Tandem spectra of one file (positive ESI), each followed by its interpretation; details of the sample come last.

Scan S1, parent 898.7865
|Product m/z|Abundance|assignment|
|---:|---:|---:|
|577.517|100|C37H69O4+|
|625.503|42|C40H67NO4+•|
|287.234|25||
|81.071|18||
|269.222|15||
|109.102|13|C8H13+|
|93.069|12|C7H9+|
|599.501|12|C39H67O4+|
|339.280|12||
|578.518|11||
|173.127|11||
|898.775|10|C57H104NO6+ precursor|
|881.736|8||
|203.177|7||
|151.114|7||
|601.508|6||
|237.215|6||
|363.289|5|C23H39O3+|
|191.139|5||
|882.761|5||
|863.766|4||
|77.033|4||
|340.278|4||
|213.161|3||
Interpretation: Ion formula C57H104NO6+; adduct and structure open. Estimated probability 1.00. Observed at 621 s.

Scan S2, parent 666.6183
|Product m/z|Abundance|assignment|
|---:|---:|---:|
|369.352|100|C27H45+|
|95.083|13||
|135.117|11|C10H15+|
|161.125|8||
|149.136|7||
|175.150|7||
|203.180|6|C15H23+|
|247.241|6|C18H31+|
|287.274|5|C21H35+|
|370.355|5||
|165.157|5||
|201.166|5||
|97.099|5||
|191.189|5||
|219.209|5|C16H27+|
|189.161|4||
|233.222|4||
|147.119|4||
|215.175|4||
|273.259|4||
|229.193|3||
Interpretation: cholesteryl ester; CE 18:2; C45H76O2; [M+NH4]+. Observed at 622 s.

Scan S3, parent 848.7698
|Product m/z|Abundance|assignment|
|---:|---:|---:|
|575.507|100||
|549.487|85|C35H65O4+|
|577.516|63|C37H69O4+|
|603.532|20|C39H71O4+|
|551.491|10||
|550.486|7||
|111.084|7||
|576.504|7||
|109.098|6||
|265.251|4|C18H33O+|
|832.752|4||
|549.649|3||
|263.232|3||
Interpretation: Level 3: TG 50:2 | C53H98O6 | [M+NH4]+. Observed at 623 s.

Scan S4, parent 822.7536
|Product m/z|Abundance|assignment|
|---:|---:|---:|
|549.488|100|C35H65O4+|
|577.520|38|C37H69O4+|
|551.507|35||
|523.463|27||
|578.504|7||
|552.493|6||
|550.503|5||
|565.497|5||
|209.184|4||
|523.375|4||
|578.543|3||
Interpretation: Lipid: TG 48:1 (C51H96O6, [M+NH4]+). Observed at 624 s.

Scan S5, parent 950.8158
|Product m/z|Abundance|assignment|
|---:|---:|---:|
|603.532|100|C39H71O4+|
|651.538|37|C43H71O4+|
|629.557|27||
|107.086|27|C8H11+|
|649.524|24|C39H71NO6+•|
|577.523|24|C40H67NO+•|
|109.100|24||
|367.318|17||
|373.308|17|C25H41O2+|
|151.147|16|C11H19+|
|933.782|15||
|95.088|15||
|950.822|14|C61H108NO6+ precursor|
|641.506|13||
|882.740|9||
|173.129|8||
|239.234|8||
|121.096|7||
|884.997|7||
|227.184|7||
|267.255|7||
|203.178|6|C15H23+|
|361.267|6||
|111.025|6||
|627.534|6|C41H71O4+|
|135.109|5||
|677.539|4||
|474.429|4|C31H56NO2+|
|362.895|4||
|74.101|4||
|473.754|4||
|677.574|4||
|604.530|4|C38H70NO4+|
|755.404|4||
|359.431|4||
|847.346|4||
Interpretation: Ion formula C61H108NO6+; adduct and structure open. Estimated probability 0.99. Observed at 629 s.

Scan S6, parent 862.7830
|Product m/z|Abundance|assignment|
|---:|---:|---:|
|589.518|100|C38H69O4+|
|603.529|60||
|577.519|43|C37H69O4+|
|85.102|41|C6H13+|
|575.494|40||
|565.519|35|C36H69O4+|
|563.515|34||
|576.499|27|C36H66NO4+|
|561.483|17||
|265.259|14||
|239.235|10||
|420.442|10||
|542.781|10||
|334.254|10|C24H32N+|
|680.402|10||
|564.525|9||
|590.508|9||
|338.155|8||
|541.740|8||
|803.231|8||
|563.338|7||
|817.599|7||
|770.417|6||
|385.198|6||
|665.724|5||
|563.579|5|C38H75O2+|
|580.033|4||
|566.526|4||
|338.707|4||
|606.919|4||
|350.939|4||
|504.467|4||
|95.924|4||
|724.762|4||
|655.860|4||
|232.907|4||
Interpretation: Ion formula C54H104NO6+; adduct and structure open. Estimated probability 0.94. Observed at 636 s.

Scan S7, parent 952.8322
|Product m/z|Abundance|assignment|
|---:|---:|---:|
|653.546|100|C43H73O4+|
|577.525|52||
|45.044|48||
|651.534|47|C43H71O4+|
|625.514|46||
|287.236|42|C20H31O+|
|745.789|37||
|214.169|31||
|315.226|31||
|631.565|28|C41H75O4+|
|655.559|28||
|259.205|23|C18H27O+|
|935.814|19||
|213.163|18|C16H21+|
|339.280|17||
|935.859|17||
|656.585|16||
|337.265|16||
|311.237|13|C22H31O+|
|135.136|13||
|571.486|13||
|369.182|12||
|893.744|12||
|109.104|10||
|679.555|9||
|597.492|8||
|804.309|8||
|711.060|7||
|162.139|7||
|627.532|7|C41H71O4+|
|503.217|6||
|213.198|6||
|217.972|6||
|376.665|6||
|605.542|6||
|626.512|6|C40H68NO4+|
Interpretation: Level 3: TG 58:6 | C61H106O6 | [M+NH4]+. Observed at 644 s.

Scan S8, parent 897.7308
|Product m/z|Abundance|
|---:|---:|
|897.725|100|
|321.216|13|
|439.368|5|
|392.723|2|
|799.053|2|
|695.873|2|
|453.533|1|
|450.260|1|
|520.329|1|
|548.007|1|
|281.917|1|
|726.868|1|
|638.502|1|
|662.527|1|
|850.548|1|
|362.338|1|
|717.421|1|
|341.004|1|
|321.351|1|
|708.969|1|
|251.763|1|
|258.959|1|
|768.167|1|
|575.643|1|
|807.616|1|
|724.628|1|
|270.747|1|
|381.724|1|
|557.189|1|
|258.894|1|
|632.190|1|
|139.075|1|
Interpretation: Not annotated. Observed at 648 s.

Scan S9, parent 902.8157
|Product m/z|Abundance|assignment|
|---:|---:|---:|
|603.535|100|C39H71O4+|
|601.524|64||
|605.530|39||
|459.217|30||
|629.552|29|C41H73O4+|
|577.518|28|C37H69O4+|
|247.243|24|C18H31+|
|631.566|21|C41H75O4+|
|313.271|19||
|603.873|13||
|575.503|13|C37H67O4+|
|201.152|13|C14H19N+•|
|605.789|13||
|609.245|12||
|431.080|11||
|629.612|11|C42H79NO2+•|
|867.771|9||
|632.253|8||
|277.257|8||
|485.726|8||
|370.651|8||
|603.637|7||
|836.410|7||
|885.797|7||
|137.878|6||
|147.119|6||
|604.688|5||
|630.536|5||
|692.790|4||
|765.032|4||
|382.014|4||
|605.627|4||
|397.711|4||
|631.254|3||
|707.948|3||
|900.927|3||
Interpretation: triacylglycerol; TG 54:3; C57H104O6; [M+NH4]+. Only the total of carbons and double bonds is known. Observed at 657 s.

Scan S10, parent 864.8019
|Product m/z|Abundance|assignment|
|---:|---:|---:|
|577.516|100|C37H69O4+|
|591.531|51||
|605.546|26||
|864.797|18|C54H106NO6+ precursor|
|565.529|14||
|111.115|13||
|563.519|12||
|160.819|12||
|62.886|10||
|80.947|9||
|595.855|9||
|578.957|8||
|204.086|8|C8H14NO5+|
|319.348|8||
|238.765|7||
|564.290|7||
|714.069|6||
|313.267|6||
|593.580|6||
|605.654|6||
|563.622|6||
|690.584|6||
|579.536|6|C37H71O4+|
|591.720|5||
|591.641|5|C41H83O+|
|565.242|5||
|276.313|5||
|397.289|4||
|728.314|4||
|257.888|4||
|561.958|4||
|625.183|4||
|685.836|4||
|254.816|3||
|680.777|3||
|695.620|3||
Interpretation: Level 3: TG 51:1 | C54H102O6 | [M+NH4]+. Observed at 662 s.

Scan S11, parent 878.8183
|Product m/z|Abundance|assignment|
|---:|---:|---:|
|577.519|100|C37H69O4+|
|605.549|87|C39H73O4+|
|579.535|73|C37H71O4+|
|606.552|9||
|578.528|9||
|551.507|8||
|313.277|8||
|57.068|7||
|552.512|6||
|265.252|6|C18H33O+|
|341.300|5||
|612.774|4||
|534.420|4||
|633.687|4||
|71.088|4||
|581.624|3||
Interpretation: Lipid: TG 52:1 (C55H104O6, [M+NH4]+). Observed at 671 s.

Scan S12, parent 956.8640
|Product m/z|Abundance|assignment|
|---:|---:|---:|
|659.594|100|C43H79O4+|
|657.582|89|C43H77O4+|
|629.552|83|C41H73O4+|
|601.516|67|C39H69O4+|
|602.520|24||
|659.503|24||
|147.111|23||
|412.838|22||
|433.336|20||
|939.821|19||
|683.599|16|C45H79O4+|
|107.081|15||
|339.288|15|C21H39O3+|
|388.386|14||
|599.479|13||
|658.558|13||
|659.101|11||
|165.160|11||
|218.915|10||
|940.023|10||
|257.852|10||
|412.883|9||
|673.637|8||
|500.111|8||
|663.175|8||
|593.945|8||
|137.139|8||
|627.677|8|C45H87+|
|595.248|6||
|317.881|6||
|795.648|6||
|263.239|6||
|689.649|6||
|149.139|6||
|595.800|6||
|539.145|5||
Interpretation: Lipid: TG 58:4 (C61H110O6, [M+NH4]+). Observed at 674 s.

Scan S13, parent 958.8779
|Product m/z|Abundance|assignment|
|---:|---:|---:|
|603.531|100|C39H71O4+|
|631.555|94|C40H73NO4+•|
|601.526|92||
|661.597|77|C42H79NO4+•|
|629.555|71||
|245.220|69||
|659.599|61|C43H79O4+|
|347.304|50||
|685.610|48|C45H81O4+|
|632.524|44|C39H70NO5+|
|657.564|38||
|710.913|37||
|192.043|33||
|575.522|31|C34H71O6+|
|941.830|30||
|606.375|24||
|606.573|24||
|902.824|23||
|662.587|22|C42H78O5+•|
|394.789|21||
|263.235|19||
|906.732|19||
|53.039|18|C4H5+|
|45.046|17||
|765.802|15|C51H105O3+ loss of C10H11NO3|
|657.626|14||
|529.887|13||
|397.461|13||
|575.616|12||
|665.176|11||
|663.060|11||
|549.889|9||
|661.680|9||
|358.336|9||
|864.172|9||
|632.637|9|C42H82NO2+|
Interpretation: Ion formula C61H116NO6+; adduct and structure open. Estimated probability 0.98. Observed at 695 s.

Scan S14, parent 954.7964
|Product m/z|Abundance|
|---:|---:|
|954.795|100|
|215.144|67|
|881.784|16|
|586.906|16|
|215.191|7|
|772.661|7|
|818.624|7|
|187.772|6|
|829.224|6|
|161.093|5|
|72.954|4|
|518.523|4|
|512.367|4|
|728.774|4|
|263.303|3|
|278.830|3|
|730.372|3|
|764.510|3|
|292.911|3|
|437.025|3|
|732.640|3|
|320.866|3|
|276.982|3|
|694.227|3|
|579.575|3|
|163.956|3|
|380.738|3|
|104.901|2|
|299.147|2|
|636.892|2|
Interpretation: No confident match or formula. Observed at 696 s.

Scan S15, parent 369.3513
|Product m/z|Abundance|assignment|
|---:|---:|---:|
|147.116|100|C11H15+|
|95.085|99|C7H11+|
|81.070|81|C6H9+|
|69.070|67|C5H9+|
|119.084|65||
|109.100|63|C8H13+|
|55.055|63|C4H7+|
|93.071|63|C7H9+|
|107.086|57|C8H11+|
|161.133|51|C12H17+|
|105.070|46|C8H9+|
|83.084|37||
|91.055|36|C7H7+|
|67.054|35|C5H7+|
|79.055|35|C6H7+|
|57.071|33||
|133.101|30|C10H13+|
|121.100|24||
|41.039|24|C3H5+|
|135.114|22||
|175.148|22|C13H19+ loss of C14H26|
|149.133|20|C11H17+|
|163.146|17||
|97.103|15||
|43.054|13|C3H7+|
|159.116|11||
|201.167|11||
|215.183|11||
|123.117|10|C9H15+|
|145.099|9||
|257.228|9||
|71.085|8|C5H11+|
|77.039|8||
|369.348|6|C27H45+ precursor|
|193.197|6||
|205.200|6||
Interpretation: Ion formula C27H45+; adduct and structure open. Estimated probability 1.00. Observed at 699 s.
Chance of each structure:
  Cholestan-3-One, CC(C)CCCC(C)C1CCC2C3CCC4CC(=O)CCC4(C)C3CCC12C as [M+H-H2O]+ (0.18)
  5-beta-cholestan-3-beta,6-beta-diol, CC(C)CCCC(C)C1CCC2C3CC(O)C4CC(O)CCC4(C)C3CCC12C as [M+H-2H2O]+ (0.07)
  5beta-cholestane-3alpha,7alpha-diol, CC(C)CCCC(C)C1CCC2C3C(O)CC4CC(O)CCC4(C)C3CCC12C as [M+H-2H2O]+ (0.06)
  5alpha-Hydroxycholesterol, CC(C)CCCC(C)C1CCC2C3CCC4(O)CC(O)CCC4(C)C3CCC12C as [M+H-2H2O]+ (0.06)
  CC(C)CCCC(C)C1CCC2C3CCC4CC(O)CC(O)C4(C)C3CCC12C as [M+H-2H2O]+ (0.05)
  something else (0.58)

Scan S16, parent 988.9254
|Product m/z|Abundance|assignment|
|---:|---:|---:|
|689.642|100|C45H85O4+|
|603.546|71||
|631.550|48|C40H73NO4+•|
|691.646|45||
|633.578|38|C41H77O4+|
|718.737|35||
|659.587|32|C42H77NO4+•|
|208.892|28||
|688.627|18||
|988.930|16|C63H122NO6+ precursor|
|564.591|16||
|662.617|13||
|690.662|13||
|474.517|13||
|720.353|12||
|263.107|11||
|722.870|11||
|715.651|11||
|286.119|9||
|687.628|9|C45H83O4+|
|974.472|9||
|692.174|8||
|729.658|8||
|692.699|8||
|727.333|8||
|564.958|7||
|339.275|7||
|965.560|6||
|718.837|6||
|661.579|5|C42H77O5+|
|604.427|5||
|603.689|5||
|89.939|5||
|546.918|5||
|691.761|5||
|208.935|5||
Interpretation: Ion formula C63H122NO6+; adduct and structure open. Class: Glycerolipids. Estimated probability 1.00. Observed at 718 s.

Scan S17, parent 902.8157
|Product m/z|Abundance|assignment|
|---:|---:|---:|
|603.535|100|C39H71O4+|
|604.539|17||
|97.099|15||
|164.155|9||
|577.482|8|C36H65O5+|
|619.310|8||
|883.222|7||
|559.305|6||
|282.766|6||
|797.365|6||
|601.521|5|C39H69O4+|
|622.497|4||
|844.730|3||
|433.658|3||
Interpretation: Lipid: TG 54:3 (C57H104O6, [M+NH4]+). Observed at 719 s.

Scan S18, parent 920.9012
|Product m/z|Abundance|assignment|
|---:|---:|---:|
|621.616|100|C41H81O3+|
|647.644|74||
|619.593|34||
|314.304|27|C19H40NO2+|
|605.542|25||
|593.586|22|C39H77O3+|
|121.099|10||
|820.841|9||
|530.763|8||
|163.144|8||
|881.986|8||
|621.709|7||
|648.870|7||
|500.481|6|C34H62NO+|
|893.972|6||
|691.899|6||
|314.353|6||
|285.058|5||
|577.469|5||
|591.586|5||
|648.660|5||
|494.596|5||
|466.668|5||
|869.217|4||
|300.252|4|C17H34NO3+|
|365.285|4||
|385.742|4||
|402.297|4||
|505.191|4||
|713.797|4||
|588.466|4||
|833.703|4||
|526.438|4||
|42.065|4||
|124.928|4||
|640.580|4||
Interpretation: Ion formula C59H118NO5+; adduct and structure open. Estimated probability 0.98. Observed at 721 s.

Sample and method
Organism or sample type: Mus musculus
Preparation in this study: Plasma lipidomics by CSH column LC-QTOF (Agilent 6530B), positive mode, MS/MS of pooled samples.
Health: non-diabetic
Strain: NOD
Material: plasma
Method: CSH lipidomics, positive mode, MS/MS, Agilent 6530B QTOF
Study: Metabolomics Workbench ST000075 - GNPS - Combined Metabolomics and Lipidomics of Type 1 Diabetes (QTOF)
